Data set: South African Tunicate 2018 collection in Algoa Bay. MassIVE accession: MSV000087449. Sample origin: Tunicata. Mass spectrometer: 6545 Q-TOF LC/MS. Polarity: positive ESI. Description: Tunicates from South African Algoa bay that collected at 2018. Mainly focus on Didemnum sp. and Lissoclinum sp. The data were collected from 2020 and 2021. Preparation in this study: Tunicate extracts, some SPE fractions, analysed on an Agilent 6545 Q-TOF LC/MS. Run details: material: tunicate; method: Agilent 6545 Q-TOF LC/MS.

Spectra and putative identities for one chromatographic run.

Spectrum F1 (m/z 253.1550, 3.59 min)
[82.0651,339](C5H8N+) [83.0492,660](C5H7O+) [84.0807,276](C5H10N+) [93.8871,46] [98.0599,580](C5H8NO+) [100.0758,252](C5H10NO+) [127.0754,88](C7H11O2+) [154.1226,1000](C9H16NO+) [155.0700,439](C8H11O3+) [169.8540,51] [181.1335,558](C10H17N2O+)
Best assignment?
Formula only (level 4): C13H20N2O3, [M+H]+.

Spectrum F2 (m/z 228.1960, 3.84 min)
[81.0699,369](C6H9+) [83.0856,356](C6H11+) [90.9766,97] [93.0699,109](C7H9+) [95.0854,1000](C7H11+) [97.0646,84](C6H9O+) [97.1011,256](C7H13+) [107.0855,96](C8H11+) [109.1011,660](C8H13+) [111.0801,93](C7H11O+) [119.0854,164](C9H11+) [133.1007,216](C10H13+) [137.0960,88] [147.1165,138](C11H15+) [151.1480,119](C11H19+) [175.1479,684](C13H19+) [193.1584,285](C13H21O+) [228.1960,132](precursor)
Which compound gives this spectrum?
Ion formula C13H26NO2+; adduct and structure open. Class: Fatty Acyls. Estimated probability 1.00.

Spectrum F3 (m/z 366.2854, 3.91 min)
[81.0698,79](C6H9+) [99.0802,391](C6H11O+) [113.1242,64] [115.0751,246](C6H11O2+) [117.0910,165](C6H13O2+) [129.0086,56] [157.1222,1000](C9H17O2+) [233.1750,70](C12H25O4+) [247.8391,62] [247.8620,72] [349.2577,232](C18H37O6+)
Identity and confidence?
C18H40NO6+; most likely C18H36O6 as [M+NH4]+. No structure assigned. Estimated probability 0.93.
Candidates for C18H36O6 [M+NH4]+, with the chance of each: 17% C=CCOCC(C)OCC(C)OCC(C)OCC(C)OCC(C)O | 11% CC1COC(C)COC(C)COC(C)COC(C)COC(C)CO1 | 7% 1,5,9,13,17,21-hexaoxacyclotetracosane, C1COCCCOCCCOCCCOCCCOCCCOC1 | 4% C=CCOC(C)COC(C)COC(C)COC(C)COC(C)CO | 61% not listed

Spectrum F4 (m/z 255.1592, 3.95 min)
[95.0854,44](C7H11+) [109.1011,146](C8H13+) [111.0804,27] [125.0958,36] [135.0798,35] [137.0960,62](C9H13O+) [139.0752,109](C8H11O2+) [149.1324,95](C11H17+) [151.1480,117](C11H19+) [153.0910,21] [167.1429,65](C11H19O+) [175.1481,23] [191.1434,35] [193.1584,41](C13H21O+) [195.1377,1000](C12H19O2+) [255.1586,123](precursor)
What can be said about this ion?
Ion formula C14H23O4+; adduct and structure open. Estimated probability 0.99.

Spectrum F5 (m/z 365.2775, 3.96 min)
[76.9311,16] [90.9168,18] [90.9760,32] [107.9949,20] [112.1067,20] [126.0524,464](C4H9NNaO2+) [140.1432,65](C9H18N+) [240.2319,309](C15H30NO+) [262.1871,38] [262.2137,424](C15H29NNaO+) [307.2717,593](C17H36N2NaO+) [365.2765,1000](precursor)
Best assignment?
[M+Na]+ of C19H38N2O3: Lauramidopropyl betaine, CCCCCCCCCCCC(=O)NCCC[N+](C)(C)CC(=O)[O-], or an isomer much like it. Class: Carboxylic acids and derivatives. Estimated probability 0.94.
Candidates for C19H38N2O3 [M+Na]+, with the chance of each: 94% Lauramidopropyl betaine, CCCCCCCCCCCC(=O)NCCC[N+](C)(C)CC(=O)[O-] | 6% not listed

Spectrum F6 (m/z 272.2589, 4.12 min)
[86.0600,54](C4H8NO+) [100.0756,134](C5H10NO+) [254.2476,1000](C16H32NO+) [272.2593,253](precursor)
What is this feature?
C16H34NO2+; most likely C16H33NO2 as [M+H]+. No structure assigned. Estimated probability 0.81.
Candidates for C16H33NO2 [M+H]+, with the chance of each: 11% CCCCCCCCCCCCN1CCOC(O)C1 (in silico) | 89% not listed

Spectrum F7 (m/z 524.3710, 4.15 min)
[86.0964,91](C5H12N+) [104.1068,1000](C5H14NO+) [124.9995,54](C2H6O4P+) [184.0730,158](C5H15NO4P+) [506.3600,257](C26H53NO6P+)
Best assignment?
Ion formula C26H55NO7P+; adduct and structure open. Class: Glycerophospholipids. Estimated probability 1.00.

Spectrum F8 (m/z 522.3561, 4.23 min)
[86.0965,112](C5H12N+) [104.1069,1000](C5H14NO+) [124.9996,41](C2H6O4P+) [184.0731,171](C5H15NO4P+) [522.3550,275](precursor)
What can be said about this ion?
Ion formula C26H53NO7P+; adduct and structure open. Class: Glycerophospholipids. Estimated probability 1.00.

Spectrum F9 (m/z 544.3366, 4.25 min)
[86.0963,117](C5H12N+) [89.0597,28] [104.1069,670](C5H14NO+) [133.0857,22] [146.9815,72](C2H5NaO4P+) [184.0728,44] [214.2540,28] [329.7022,20] [361.2714,57] [441.2354,49](C21H39NaO6P+) [485.2635,1000](C23H43NaO7P+) [544.3390,106](precursor)
Annotation?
LPC 18:1, C26H52NO7P, [M+Na]+ (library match). Belongs to lysophosphatidylcholine.

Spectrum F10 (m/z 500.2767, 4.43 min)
[79.0543,188](C6H7+) [81.0700,191](C6H9+) [89.0596,148] [91.0542,229](C7H7+) [93.0699,244](C7H9+) [95.0854,189](C7H11+) [105.0699,186](C8H9+) [107.0855,151](C8H11+) [117.0697,143](C9H9+) [119.0854,199](C9H11+) [129.0546,136](C6H9O3+) [131.0854,207](C10H11+) [133.0857,84] [133.1011,112](C10H13+) [145.1012,100](C11H13+) [159.1168,104](C12H15+) [201.1638,80](C15H21+) [359.2579,1000](C23H35O3+)
What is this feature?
LPE 20:5, C25H42NO7P, [M+H]+; lysophosphatidylethanolamine by its class-specific fragments. The chain is known only by its carbons and double bonds.

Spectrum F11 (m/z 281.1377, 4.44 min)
[81.0337,52](C5H5O+) [82.9451,32] [83.0492,125](C5H7O+) [85.0285,110](C4H5O2+) [87.0440,30] [91.0388,64](C3H7O3+) [91.0542,25] [105.0698,29] [107.0854,541](C8H11+) [111.0440,99](C6H7O2+) [119.0855,80](C9H11+) [129.0544,70](C6H9O3+) [135.0803,1000](C9H11O+) [147.0651,97](C6H11O4+)
Which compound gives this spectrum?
Ion formula C15H21O5+; adduct and structure open. Estimated probability 0.99.
Candidates for C15H22O6 [M+H-H2O]+, with the chance of each: 9% Cc1ccc(C2OC(CO)C(O)C(C(O)CO)O2)cc1C | 5% Cc1ccc(C2OCC(O)C(C(O)C(O)CO)O2)c(C)c1 | 86% not listed

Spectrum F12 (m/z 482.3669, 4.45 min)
[76.9806,38] [81.0702,66](C6H9+) [87.9769,42] [90.9764,61] [97.0647,50](C6H9O+) [99.0803,388](C6H11O+) [101.0960,69](C6H13O+) [115.0754,269](C6H11O2+) [117.0907,196](C6H13O2+) [157.1222,1000](C9H17O2+) [175.1329,93](C9H19O3+) [184.0735,180](C9H12O4+•) [215.1638,89](C12H23O3+) [233.1749,56](C12H25O4+) [282.9217,57] [465.3423,59](C24H49O8+)
Identity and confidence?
C24H52NO8+; most likely C24H48O8 as [M+NH4]+. No structure assigned. Estimated probability 0.98.
Candidates for C24H48O8 [M+NH4]+, with the chance of each: 16% C=CCOCC(C)OCC(C)OCC(C)OCC(C)OCC(C)OCC(C)OCC(C)O (in silico) | 5% 1,5,9,13,17,21,25,29-octaoxacyclodotriacontane, C1COCCCOCCCOCCCOCCCOCCCOCCCOCCCOC1 | 5% CCC(C)(C)C(=O)OCCCOCCCOCCCOCCCOCCCOCCCO | 74% not listed

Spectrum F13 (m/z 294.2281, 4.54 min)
[87.0440,990](C4H7O2+) [97.1014,61](C7H13+) [115.1116,1000](C7H15O+) [117.0907,253](C6H13O2+) [167.8036,49] [173.1534,626](C10H21O2+) [249.2062,134](C13H29O4+) [277.2006,124](C14H29O5+) [286.1734,47]
What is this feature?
C14H32NO5+; most likely C14H28O5 as [M+NH4]+. No structure assigned. Estimated probability 0.98.
Candidates for C14H28O5 [M+NH4]+, with the chance of each: 9% 2-[2-(2-butoxypropoxy)propoxy]propyl formate, CCCCOC(C)COC(C)COC(C)COC=O | 7% CCCCOCC(C)OCC(C)OCC(C)OC=O (in silico) | 3% CCCCOCCCOCCCOCCCOC=O (in silico) | 3% 2-[2-(2-butan-2-yloxypropoxy)propoxy]propyl formate, CCC(C)OC(C)COC(C)COC(C)COC=O | 78% not listed

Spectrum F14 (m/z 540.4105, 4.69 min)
[81.0701,46](C6H9+) [91.0155,33] [97.0650,56](C6H9O+) [99.0803,365](C6H11O+) [101.0961,90](C6H13O+) [105.0768,33] [115.0752,302](C6H11O2+) [117.0905,201](C6H13O2+) [118.9939,35] [133.0861,48](C6H13O3+) [145.0061,41] [157.1222,1000](C9H17O2+) [168.0786,42] [175.1329,96](C9H19O3+) [184.0728,88] [215.1644,92](C12H23O3+) [290.0454,39] [509.3077,37]
Identity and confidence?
C27H58NO9+; most likely C27H54O9 as [M+NH4]+. No structure assigned. Class: Organooxygen compounds. Estimated probability 0.96.
Candidates for C27H54O9 [M+NH4]+, with the chance of each: 20% C=CCOCC(C)OCC(C)OCC(C)OCC(C)OCC(C)OCC(C)OCC(C)OCC(C)O (in silico) | 80% not listed

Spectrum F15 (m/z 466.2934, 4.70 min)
[81.0699,106](C6H9+) [83.0856,112](C6H11+) [95.0854,81](C7H11+) [97.1011,141](C7H13+) [107.0854,31] [109.1010,55](C8H13+) [111.0804,34] [111.1165,51](C8H15+) [121.1010,54](C9H13+) [123.1166,29] [125.0957,29] [135.1169,82](C10H15+) [149.1327,34] [155.1064,32] [184.0731,146](C5H15NO4P+) [233.2263,64](C17H29+) [251.2361,52](C17H31O+) [325.2735,1000](C20H37O3+)
Annotation?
Ion formula C22H45NO7P+; adduct and structure open. Class: Glycerophospholipids. Estimated probability 1.00.

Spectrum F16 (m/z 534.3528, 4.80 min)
[86.0964,123](C5H12N+) [104.1069,939](C5H14NO+) [146.9814,31] [431.2529,93](C20H41NaO6P+) [475.2791,1000](C22H45NaO7P+) [534.3527,158](precursor)
Best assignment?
C25H54NNaO7P+; most likely C25H54NO7P as [M+Na]+. No structure assigned. Class: Glycerophospholipids. Estimated probability 0.99.
Candidates for C25H54NO7P [M+Na]+, with the chance of each: 30% 1-O-(2-methoxyhexadecyl)-glycerol-3-phosphocholine, CCCCCCCCCCCCCCC(COCC(O)COP(=O)([O-])OCC[N+](C)(C)C)OC | 6% CCCCCCCCCCCCCCCC(C)(O)OCC(O)COP(=O)([O-])OCC[N+](C)(C)C | 6% CCCCCCCCCCCCCCC(O)COCC(COP(=O)([O-])OCC[N+](C)(C)C)OC | 58% not listed

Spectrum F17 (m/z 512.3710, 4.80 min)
[86.0964,108](C5H12N+) [104.1069,1000](C5H14NO+) [124.9996,58](C2H6O4P+) [184.0731,169](C5H15NO4P+) [512.3704,253](precursor)
Best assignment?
Ion formula C25H55NO7P+; adduct and structure open. Class: Glycerophospholipids. Estimated probability 0.99.

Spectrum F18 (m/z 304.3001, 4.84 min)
[91.0542,418](C7H7+) [212.2370,244](C14H30N+) [304.2997,1000](precursor)
What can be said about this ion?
[M]+ of C21H38N: Benzododecinium, CCCCCCCCCCCC[N+](C)(C)Cc1ccccc1, or an isomer much like it. Class: Benzene and substituted derivatives. Estimated probability 0.97.
Candidates for C21H38N [M]+, with the chance of each: 97% Benzododecinium, CCCCCCCCCCCC[N+](C)(C)Cc1ccccc1 | 3% not listed

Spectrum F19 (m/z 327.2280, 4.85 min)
[96.0442,46](C5H6NO+) [111.0439,25] [121.1011,152](C9H13+) [125.0595,23] [134.0963,89](C9H12N+) [148.1119,68](C10H14N+) [149.0960,106](C10H13O+) [166.1225,104](C10H16NO+) [167.1065,131](C10H15O2+) [176.1068,198](C11H14NO+) [194.1173,1000](C11H16NO2+) [212.1279,299](C11H18NO3+) [223.1690,29] [250.1799,59](C15H24NO2+) [268.1905,295](C15H26NO3+) [286.3105,104]
What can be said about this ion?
C17H31N2O4+; most likely C17H27NO4 as [M+NH4]+. No structure assigned. Estimated probability 0.98.

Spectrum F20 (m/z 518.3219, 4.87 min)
[86.0964,146](C5H12N+) [104.1069,1000](C5H14NO+) [146.9816,179](C2H5NaO4P+) [313.2733,123](C19H37O3+) [459.2476,627](C21H41NaO7P+) [518.3206,200](precursor)
Best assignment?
[M+Na]+ of LPC 16:0, C24H50NO7P; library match, given at the level the spectrum supports. The spectrum gives chain length, not branching or attachment site. (lysophosphatidylcholine)

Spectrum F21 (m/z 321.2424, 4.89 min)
[93.0698,190](C7H9+) [95.0853,119](C7H11+) [107.0854,475](C8H11+) [109.1011,447](C8H13+) [121.1011,202](C9H13+) [123.1167,424](C9H15+) [135.1165,137](C10H15+) [147.1164,167](C11H15+) [149.1324,1000](C11H17+) [159.1166,113](C12H15+) [187.1477,100](C14H19+) [201.1633,100](C15H21+) [257.2260,273](C19H29+) [267.2099,108](C20H27+) [275.2364,208](C19H31O+) [285.2214,420](C20H29O+) [303.2314,839](C20H31O2+) [321.2413,426](precursor)
What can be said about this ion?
Ion formula C20H33O3+; adduct and structure open. Class: Prenol lipids. Estimated probability 1.00.

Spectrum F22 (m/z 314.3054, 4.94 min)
[85.1011,24] [86.0964,980](C5H12N+) [109.1013,28] [146.1174,193](C7H16NO2+) [279.2315,58] [314.3052,1000](precursor)
Best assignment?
Ion formula probably C19H40NO2+. Estimated probability 0.78.
Candidates for C19H39NO2 [M+H]+, with the chance of each: 25% dodecyl 3-(diethylamino)propanoate, CCCCCCCCCCCCOC(=O)CCN(CC)CC | 75% not listed

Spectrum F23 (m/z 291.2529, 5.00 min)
[83.0858,28] [85.1012,271](C6H13+) [89.0597,1000] [99.1171,29] [107.0703,51](C4H11O3+) [133.0859,193] [151.0962,289](C6H15O4+)
Annotation?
Ion formula C16H35O4+; adduct and structure open. Class: Organooxygen compounds. Estimated probability 1.00.

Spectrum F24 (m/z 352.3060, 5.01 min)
[85.1013,249](C6H13+) [87.9770,192] [89.0597,1000] [97.0042,42] [107.0706,72](C4H11O3+) [133.0856,295] [142.8744,45] [173.9876,67] [177.1119,105] [184.0733,103] [195.1227,341](C8H19O5+) [209.9726,45] [229.2155,73] [237.9819,46] [248.0184,54] [335.2785,398](C18H39O5+)
Identity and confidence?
C18H42NO5+; most likely C18H38O5 as [M+NH4]+. No structure assigned. Class: Organooxygen compounds. Estimated probability 0.96.
Candidates for C18H38O5 [M+NH4]+, with the chance of each: 37% 2-[2-[2-(2-decoxyethoxy)ethoxy]ethoxy]ethanol, CCCCCCCCCCOCCOCCOCCOCCO | 5% 2-[2-[2-[2-(8-methylnonoxy)ethoxy]ethoxy]ethoxy]ethanol, CC(C)CCCCCCCOCCOCCOCCOCCO | 58% not listed

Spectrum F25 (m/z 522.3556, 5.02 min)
[86.0964,163](C5H12N+) [104.1069,790](C5H14NO+) [124.9997,69](C2H6O4P+) [184.0732,1000](C5H15NO4P+) [504.3450,105](C26H51NO6P+) [522.3548,242](precursor)
Best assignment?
Lipid: LPC 18:1 (C26H52NO7P, [M+H]+).

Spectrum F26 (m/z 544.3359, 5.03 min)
[86.0964,148](C5H12N+) [89.0596,39] [104.1069,1000](C5H14NO+) [146.9816,199](C2H5NaO4P+) [184.0731,35] [287.9021,22] [339.2883,89](C21H39O3+) [485.2630,639](C23H43NaO7P+) [544.3367,190](precursor)
What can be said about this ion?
LPC 18:1, C26H52NO7P, [M+Na]+ (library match). Compound class: lysophosphatidylcholine.

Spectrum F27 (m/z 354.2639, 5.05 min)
[109.1013,105](C8H13+) [119.0853,56](C9H11+) [136.1119,142](C9H14N+) [137.0959,91](C9H13O+) [154.1225,84](C9H16NO+) [164.1069,101](C10H14NO+) [165.0909,200](C10H13O2+) [178.1236,72] [182.1175,963](C10H16NO2+) [183.1016,213](C10H15O3+) [196.1324,84](C11H18NO2+) [200.1278,1000](C10H18NO3+) [206.1172,87] [224.1281,338](C12H18NO3+) [242.1386,472](C12H20NO4+) [294.2427,163](C18H32NO2+) [312.2531,882](C18H34NO3+) [354.2639,373](precursor)
Which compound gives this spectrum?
Ion formula C20H36NO4+; adduct and structure open. Estimated probability 1.00.

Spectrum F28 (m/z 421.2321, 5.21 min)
[80.9477,7] [141.0884,15](C6H14NaO2+) [146.9816,298](C2H5NaO4P+) [184.0731,39](C9H12O4+•) [203.0440,61](C6H13NaO4P+) [221.0548,101](C6H15NaO5P+) [321.1434,318](C12H27NaO6P+) [421.2321,1000](precursor)
Which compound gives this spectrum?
C18H39NaO7P+; most likely C18H39O7P as [M+Na]+. No structure assigned. Class: Organic phosphoric acids and derivatives. Estimated probability 1.00.
Candidates for C18H39O7P [M+Na]+, with the chance of each: 17% Tri(butoxyethyl)phosphate, CCCCOCCOP(=O)(OCCOCCCC)OCCOCCCC | 83% not listed

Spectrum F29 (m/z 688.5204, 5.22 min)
[87.0441,94](C4H7O2+) [89.0597,1000](C4H9O2+) [131.0700,38](C6H11O3+) [133.0857,740](C6H13O3+) [177.1119,246](C8H17O4+) [184.0729,39] [221.1379,42](C10H21O5+) [283.1744,31](C12H27O7+) [503.3053,176](C22H47O12+) [688.5224,42](precursor)
Best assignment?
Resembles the [M+NH4]+ spectrum of Polidocanol (CCCCCCCCCCCCOCCOCCOCCOCCOCCOCCOCCOCCOCCO, m/z 600.4681); the precursor differs by +C4H8O2. So [M+NH4]+ of C34H70O12. The formula is firmer than the structure.
